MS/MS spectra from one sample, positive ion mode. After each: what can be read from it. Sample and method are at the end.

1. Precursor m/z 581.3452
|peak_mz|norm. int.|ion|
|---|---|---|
|57.0341|0.04|C3H5O+|
|57.0704|0.04|C4H9+|
|67.0547|0.05|C5H7+|
|69.0702|0.08|C5H9+|
|71.0495|0.16|C4H7O+|
|81.0701|0.09|C6H9+|
|83.0857|0.09|C6H11+|
|89.0599|0.02||
|95.0856|0.11|C7H11+|
|97.1014|0.02||
|109.1013|0.05|C8H13+|
|145.0860|1.00|C7H13O3+|
|146.0893|0.04||
|155.0105|0.08|C3H8O5P+|
|339.2894|0.54|C21H39O3+|
|340.2932|0.06||
|545.3261|0.09|C28H50O8P+ loss of 2 H2O|
Assignment: Ion C28H54O10P+, likely [M+H]+ of C28H53O10P; structure open. Estimated probability 0.97. It comes off at 7.4 min.

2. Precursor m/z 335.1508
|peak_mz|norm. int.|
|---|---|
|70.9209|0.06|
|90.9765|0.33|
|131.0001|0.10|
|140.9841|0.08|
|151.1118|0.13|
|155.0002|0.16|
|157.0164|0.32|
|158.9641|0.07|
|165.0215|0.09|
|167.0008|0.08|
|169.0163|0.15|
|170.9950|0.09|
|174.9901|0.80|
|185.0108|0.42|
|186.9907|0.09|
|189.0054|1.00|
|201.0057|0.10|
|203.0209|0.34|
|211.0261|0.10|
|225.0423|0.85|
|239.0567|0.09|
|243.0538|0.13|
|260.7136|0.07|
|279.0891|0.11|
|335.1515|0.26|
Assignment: No annotation. It comes off at 7.5 min.

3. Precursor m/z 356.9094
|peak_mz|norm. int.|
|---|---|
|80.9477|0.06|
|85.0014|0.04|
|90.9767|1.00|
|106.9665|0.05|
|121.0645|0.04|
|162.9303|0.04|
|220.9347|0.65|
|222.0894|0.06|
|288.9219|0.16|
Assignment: Unassigned. It comes off at 7.5 min.

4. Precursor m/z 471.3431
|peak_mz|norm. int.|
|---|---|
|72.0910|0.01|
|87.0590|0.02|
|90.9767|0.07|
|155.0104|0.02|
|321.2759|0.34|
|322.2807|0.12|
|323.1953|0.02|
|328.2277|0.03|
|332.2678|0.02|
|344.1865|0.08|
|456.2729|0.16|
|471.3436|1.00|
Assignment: Unassigned. It comes off at 7.5 min.

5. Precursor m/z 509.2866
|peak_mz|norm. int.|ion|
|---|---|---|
|67.0444|0.02||
|90.9768|0.09||
|96.1333|0.02||
|204.7921|0.02||
|373.2119|0.40|C24H30NaO2+ loss of C5H12O4|
|374.2166|0.04||
|452.7636|0.02||
|509.2871|1.00|C29H42NaO6+ (precursor)|
Assignment: The ion is C29H42NaO6+. This ion alone may not settle the call. Estimated probability 0.98. It comes off at 7.7 min.

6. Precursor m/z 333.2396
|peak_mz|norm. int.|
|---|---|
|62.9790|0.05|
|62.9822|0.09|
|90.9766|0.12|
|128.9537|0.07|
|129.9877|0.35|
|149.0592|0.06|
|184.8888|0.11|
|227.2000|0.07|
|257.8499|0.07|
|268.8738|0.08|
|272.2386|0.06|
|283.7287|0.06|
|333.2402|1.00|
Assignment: Not annotated. It comes off at 7.8 min.

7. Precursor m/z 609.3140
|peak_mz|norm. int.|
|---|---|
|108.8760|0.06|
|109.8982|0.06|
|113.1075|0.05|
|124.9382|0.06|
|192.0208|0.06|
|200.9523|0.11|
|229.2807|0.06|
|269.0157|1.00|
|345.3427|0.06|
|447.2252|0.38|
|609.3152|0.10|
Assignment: No annotation. It comes off at 7.8 min.

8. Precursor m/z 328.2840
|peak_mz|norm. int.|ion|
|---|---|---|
|67.0546|0.56|C5H7+|
|69.0701|0.12|C5H9+|
|71.0857|0.63|C5H11+|
|79.0545|0.11|C6H7+|
|81.0699|1.00|C6H9+|
|90.9768|0.13||
|93.0699|0.10|C7H9+|
|95.0856|0.59|C7H11+|
|99.0806|0.51|C6H11O+|
|105.0696|0.11|C8H9+|
|107.0854|0.16|C8H11+|
|109.1012|0.34|C8H13+|
|119.0853|0.10|C9H11+|
|121.1015|0.31|C9H13+|
|123.1168|0.15|C9H15+|
|131.0853|0.09|C10H11+ loss of C9H27NO3|
|135.1172|0.12|C10H15+ loss of C9H23NO3|
|137.1326|0.12|C10H17+ loss of C9H21NO3|
|145.1010|0.10|C11H13+ loss of C8H25NO3|
|147.1170|0.28|C11H15+ loss of C8H23NO3|
|149.1327|0.10|C11H17+ loss of C8H21NO3|
|151.1483|0.09|C11H19+ loss of C8H19NO3|
|161.1326|0.11|C12H17+ loss of C7H21NO3|
|173.1321|0.14|C13H17+ loss of C6H21NO3|
|177.1625|0.09||
|243.2117|0.11|C18H27+ loss of CH11NO3|
|263.8896|0.17||
|279.2318|0.45|C18H31O2+ loss of CH7NO|
Assignment: The ion is C19H38NO3+. Estimated probability 1.00. It comes off at 7.8 min.
